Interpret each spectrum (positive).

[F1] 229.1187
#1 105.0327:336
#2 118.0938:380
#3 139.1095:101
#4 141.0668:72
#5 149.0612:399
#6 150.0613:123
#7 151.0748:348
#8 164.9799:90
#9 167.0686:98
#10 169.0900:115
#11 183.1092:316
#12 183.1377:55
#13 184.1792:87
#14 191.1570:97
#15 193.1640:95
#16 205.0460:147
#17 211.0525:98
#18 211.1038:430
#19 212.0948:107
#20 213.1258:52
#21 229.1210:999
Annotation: Not annotated. Retention 0.9 min.

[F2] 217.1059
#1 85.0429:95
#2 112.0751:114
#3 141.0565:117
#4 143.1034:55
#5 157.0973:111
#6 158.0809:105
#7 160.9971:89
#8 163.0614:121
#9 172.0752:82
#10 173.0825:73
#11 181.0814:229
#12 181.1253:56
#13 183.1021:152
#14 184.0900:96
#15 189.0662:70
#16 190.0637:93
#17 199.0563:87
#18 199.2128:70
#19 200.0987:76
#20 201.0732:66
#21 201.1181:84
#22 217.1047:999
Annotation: Unassigned. Retention 0.9 min.

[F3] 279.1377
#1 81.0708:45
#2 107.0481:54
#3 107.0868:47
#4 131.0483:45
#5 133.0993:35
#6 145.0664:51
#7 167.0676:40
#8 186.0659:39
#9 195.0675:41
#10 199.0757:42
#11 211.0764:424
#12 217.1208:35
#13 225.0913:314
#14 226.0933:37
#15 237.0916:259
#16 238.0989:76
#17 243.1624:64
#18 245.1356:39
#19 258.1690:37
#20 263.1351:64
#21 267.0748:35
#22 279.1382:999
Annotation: The ion is C19H19O2+. Estimated probability 0.91. Retention 2.9 min.
Possible structures (probability): Oc1ccc2cc1Oc1ccc(cc1)CCC=CC=CC2 as [M+H]+, p=0.14 | Oc1ccc2cc1-c1cc(ccc1O)CCC=CC=CC2 as [M+H]+, p=0.06 | Chiricanine B, CC1(C)Oc2cc(C=Cc3ccccc3)cc(O)c2CC1O as [M+H-H2O]+, p=0.04 | none of these, p=0.76
Assigned peaks: m/z 81.0708 C6H9+ | m/z 107.0481 C7H7O+ | m/z 131.0483 C9H7O+ | m/z 199.0757 C13H11O2+ loss of C6H8 | m/z 211.0764 C14H11O2+ loss of C5H8 | m/z 225.0913 C15H13O2+ loss of C4H6 | m/z 237.0916 C16H13O2+ loss of C3H6 | m/z 238.0989 C16H14O2+• | m/z 279.1382 C19H19O2+ (precursor)

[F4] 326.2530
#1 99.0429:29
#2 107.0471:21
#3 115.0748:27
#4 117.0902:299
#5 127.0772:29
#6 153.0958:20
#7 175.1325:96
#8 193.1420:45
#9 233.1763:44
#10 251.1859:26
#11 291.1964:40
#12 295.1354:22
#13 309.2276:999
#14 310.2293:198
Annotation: Likely formula C15H32O6 ([M+NH4]+, ion C15H36NO6+). Likely class: Organooxygen compounds. Estimated probability 0.96. Retention 3.4 min.
Possible structures for C15H32O6 [M+NH4]+ (probability): OCCCOCCCOCCCOCCCOCCCO, p=0.35 | PPG (5), CC(O)COC(C)COC(C)COC(C)COC(C)CO, p=0.14 | CC(O)COCC(C)OC(C)COCC(C)OC(C)CO, p=0.05 | none of these, p=0.46
Assigned peaks: m/z 117.0902 C6H13O2+ | m/z 175.1325 C9H19O3+ | m/z 193.1420 C9H21O4+ | m/z 309.2276 C15H33O6+ loss of NH3

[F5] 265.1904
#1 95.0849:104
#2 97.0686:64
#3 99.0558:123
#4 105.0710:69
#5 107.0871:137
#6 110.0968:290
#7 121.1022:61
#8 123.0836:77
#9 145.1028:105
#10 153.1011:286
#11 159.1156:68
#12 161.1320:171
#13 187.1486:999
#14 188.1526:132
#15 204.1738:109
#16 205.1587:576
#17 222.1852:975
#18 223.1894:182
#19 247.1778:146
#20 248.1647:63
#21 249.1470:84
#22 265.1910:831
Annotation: The ion is C15H25N2O2+. Estimated probability 0.99. Retention 4.1 min.
Assigned peaks: m/z 95.0849 C7H11+ | m/z 99.0558 C4H7N2O+ | m/z 110.0968 C7H12N+ | m/z 153.1011 C8H13N2O+ | m/z 159.1156 C12H15+ | m/z 161.1320 C12H17+ | m/z 187.1486 C14H19+ loss of CH6N2O2 | m/z 204.1738 C14H22N+ loss of CH3NO2 | m/z 205.1587 C14H21O+ loss of CH4N2O | m/z 222.1852 C14H24NO+ loss of HNCO | m/z 248.1647 C15H22NO2+ loss of NH3 | m/z 265.1910 C15H25N2O2+ (precursor)

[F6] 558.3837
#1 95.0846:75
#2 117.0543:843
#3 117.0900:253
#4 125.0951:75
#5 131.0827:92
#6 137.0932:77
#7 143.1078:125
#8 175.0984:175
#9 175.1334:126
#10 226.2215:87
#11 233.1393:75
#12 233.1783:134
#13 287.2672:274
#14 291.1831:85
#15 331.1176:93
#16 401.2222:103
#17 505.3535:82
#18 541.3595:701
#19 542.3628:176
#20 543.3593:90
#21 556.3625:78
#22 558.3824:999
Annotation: The ion is C26H56NO11+. Estimated probability 0.99. Retention 4.7 min.
Assigned peaks: m/z 95.0846 C7H11+ | m/z 117.0543 C5H9O3+ | m/z 117.0900 C6H13O2+ | m/z 125.0951 C8H13O+ | m/z 175.0984 C11H13NO+• | m/z 175.1334 C9H19O3+ | m/z 233.1393 C11H21O5+ | m/z 233.1783 C15H23NO+• | m/z 291.1831 C17H25NO3+• | m/z 541.3595 C26H53O11+ loss of NH3 | m/z 558.3824 C26H56NO11+ (precursor)

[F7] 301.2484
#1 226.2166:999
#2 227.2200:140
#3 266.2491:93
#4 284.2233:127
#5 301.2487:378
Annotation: Likely formula C16H32N2O3 ([M+H]+, ion C16H33N2O3+). Likely class: Carboxylic acids and derivatives. Estimated probability 0.99. Retention 4.7 min.
Possible structures for C16H32N2O3 [M+H]+ (probability): 2-[2-(dodecanoylamino)ethylamino]acetic acid, CCCCCCCCCCCC(=O)NCCNCC(=O)O, p=0.15 | none of these, p=0.85
Assigned peaks: m/z 226.2166 C14H28NO+ loss of C2H5NO2 | m/z 284.2233 C16H30NO3+ loss of NH3 | m/z 301.2487 C16H33N2O3+ (precursor)

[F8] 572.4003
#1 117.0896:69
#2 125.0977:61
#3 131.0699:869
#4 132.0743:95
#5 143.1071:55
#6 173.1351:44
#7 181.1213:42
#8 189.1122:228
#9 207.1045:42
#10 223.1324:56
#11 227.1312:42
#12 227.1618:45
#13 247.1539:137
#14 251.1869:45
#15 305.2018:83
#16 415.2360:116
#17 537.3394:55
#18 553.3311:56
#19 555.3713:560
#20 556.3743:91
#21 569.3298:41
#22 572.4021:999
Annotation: Likely formula C27H54O11 ([M+NH4]+, ion C27H58NO11+). Estimated probability 0.94. Retention 4.9 min.
Assigned peaks: m/z 117.0896 C6H13O2+ | m/z 131.0699 C6H11O3+ | m/z 143.1071 C8H15O2+ | m/z 181.1213 C11H17O2+ | m/z 189.1122 C9H17O4+ | m/z 223.1324 C13H19O3+ | m/z 247.1539 C12H23O5+ | m/z 555.3713 C27H55O11+ loss of NH3 | m/z 572.4021 C27H58NO11+ (precursor)

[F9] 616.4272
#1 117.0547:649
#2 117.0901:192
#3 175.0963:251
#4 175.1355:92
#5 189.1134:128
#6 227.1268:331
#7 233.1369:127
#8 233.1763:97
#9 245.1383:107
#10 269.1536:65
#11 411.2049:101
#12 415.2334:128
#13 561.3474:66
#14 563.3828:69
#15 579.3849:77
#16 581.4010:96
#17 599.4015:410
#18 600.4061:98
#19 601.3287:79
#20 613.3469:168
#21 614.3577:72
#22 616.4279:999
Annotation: Likely formula C29H58O12 ([M+NH4]+, ion C29H62NO12+). Estimated probability 0.95. Retention 5.0 min.
Assigned peaks: m/z 117.0547 C5H9O3+ | m/z 117.0901 C6H13O2+ | m/z 175.0963 C8H15O4+ | m/z 175.1355 C12H17N+• | m/z 189.1134 C12H15NO+• | m/z 227.1268 C12H19O4+ | m/z 233.1369 C11H21O5+ | m/z 233.1763 C15H23NO+• | m/z 245.1383 C12H21O5+ | m/z 269.1536 C18H21O2+ | m/z 599.4015 C29H59O12+ loss of NH3 | m/z 616.4279 C29H62NO12+ (precursor)

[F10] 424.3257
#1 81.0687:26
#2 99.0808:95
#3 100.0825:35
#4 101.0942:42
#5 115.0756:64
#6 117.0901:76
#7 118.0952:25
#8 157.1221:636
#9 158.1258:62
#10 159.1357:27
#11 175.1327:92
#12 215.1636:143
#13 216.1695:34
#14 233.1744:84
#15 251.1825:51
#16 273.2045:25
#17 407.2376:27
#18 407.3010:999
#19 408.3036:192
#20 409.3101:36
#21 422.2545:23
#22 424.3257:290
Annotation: Likely formula C21H42O7 ([M+NH4]+, ion C21H46NO7+). Estimated probability 0.93. Retention 5.1 min.
Possible structures for C21H42O7 [M+NH4]+ (probability): C=CCOCC(C)OCC(C)OCC(C)OCC(C)OCC(C)OCC(C)O, p=0.48 | 1,5,9,13,17,21,25-heptaoxacyclooctacosane, C1COCCCOCCCOCCCOCCCOCCCOCCCOC1, p=0.03 | none of these, p=0.49
Assigned peaks: m/z 99.0808 C6H11O+ | m/z 115.0756 C6H11O2+ | m/z 117.0901 C6H13O2+ | m/z 157.1221 C9H17O2+ | m/z 175.1327 C9H19O3+ | m/z 215.1636 C12H23O3+ | m/z 233.1744 C12H25O4+ | m/z 407.3010 C21H43O7+ loss of NH3 | m/z 424.3257 C21H46NO7+ (precursor)

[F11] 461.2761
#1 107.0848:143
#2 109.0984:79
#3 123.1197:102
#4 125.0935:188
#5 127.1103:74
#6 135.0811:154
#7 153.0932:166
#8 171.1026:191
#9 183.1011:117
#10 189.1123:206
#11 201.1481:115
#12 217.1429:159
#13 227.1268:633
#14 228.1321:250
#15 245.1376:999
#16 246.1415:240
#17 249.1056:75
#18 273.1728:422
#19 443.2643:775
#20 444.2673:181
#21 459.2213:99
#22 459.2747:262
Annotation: Likely formula C23H40O9 ([M+H]+, ion C23H41O9+). Estimated probability 0.93. Retention 5.4 min.
Assigned peaks: m/z 107.0848 C8H11+ | m/z 127.1103 C8H15O+ | m/z 135.0811 C9H11O+ | m/z 183.1011 C10H15O3+ | m/z 189.1123 C9H17O4+ | m/z 201.1481 C11H21O3+ | m/z 217.1429 C11H21O4+ | m/z 227.1268 C12H19O4+ | m/z 245.1376 C12H21O5+ | m/z 443.2643 C23H39O8+ loss of H2O

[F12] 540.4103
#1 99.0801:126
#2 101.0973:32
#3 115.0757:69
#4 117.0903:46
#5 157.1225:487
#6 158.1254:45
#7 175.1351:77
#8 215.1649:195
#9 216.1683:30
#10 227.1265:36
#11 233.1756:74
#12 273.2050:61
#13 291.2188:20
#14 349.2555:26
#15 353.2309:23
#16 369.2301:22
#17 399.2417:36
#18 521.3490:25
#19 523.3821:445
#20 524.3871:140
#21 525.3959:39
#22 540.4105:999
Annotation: Likely formula C27H54O9 ([M+NH4]+, ion C27H58NO9+). Estimated probability 0.93. Retention 5.8 min.
Possible structures for C27H54O9 [M+NH4]+ (probability): C=CCOCC(C)OCC(C)OCC(C)OCC(C)OCC(C)OCC(C)OCC(C)OCC(C)O (in silico), p=0.14 | CCC(C)(C)C(=O)OCCCOCCCOCCCOCCCOCCCOCCCOCCCO, p=0.08 | C=CCOC(C)COC(C)COC(C)COC(C)COC(C)COC(C)COC(C)COC(C)CO (in silico), p=0.06 | none of these, p=0.72
Assigned peaks: m/z 99.0801 C6H11O+ | m/z 115.0757 C6H11O2+ | m/z 117.0903 C6H13O2+ | m/z 157.1225 C9H17O2+ | m/z 175.1351 C12H17N+• | m/z 215.1649 C12H23O3+ | m/z 227.1265 C12H19O4+ | m/z 233.1756 C12H25O4+ | m/z 273.2050 C15H29O4+ | m/z 349.2555 C18H37O6+ | m/z 523.3821 C27H55O9+ loss of NH3 | m/z 540.4105 C27H58NO9+ (precursor)

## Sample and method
Species named by the depositors: Homo sapiens
Mass spectrometer: maXis
Preparation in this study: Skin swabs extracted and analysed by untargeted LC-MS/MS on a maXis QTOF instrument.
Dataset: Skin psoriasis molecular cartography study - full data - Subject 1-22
